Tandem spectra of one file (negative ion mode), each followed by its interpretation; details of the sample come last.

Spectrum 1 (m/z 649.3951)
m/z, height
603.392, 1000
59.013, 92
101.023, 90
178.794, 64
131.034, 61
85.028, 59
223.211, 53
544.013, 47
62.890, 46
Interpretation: Ion formula C36H57O10-; adduct and structure open. Class: Prenol lipids.
Peaks: 603.392 C35H55O8- loss of CH2O2

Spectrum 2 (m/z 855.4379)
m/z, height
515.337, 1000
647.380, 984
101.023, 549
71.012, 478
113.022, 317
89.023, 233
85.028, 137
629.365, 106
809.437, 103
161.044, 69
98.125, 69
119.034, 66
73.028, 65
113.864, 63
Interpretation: Ion formula C43H67O17-; adduct and structure open.
Peaks: 647.380 C36H55O10-; 515.337 C31H47O6-

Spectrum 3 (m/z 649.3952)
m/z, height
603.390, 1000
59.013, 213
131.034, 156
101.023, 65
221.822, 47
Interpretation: Ion formula C36H57O10-; adduct and structure open.
Peaks: 603.390 C35H55O8- loss of CH2O2
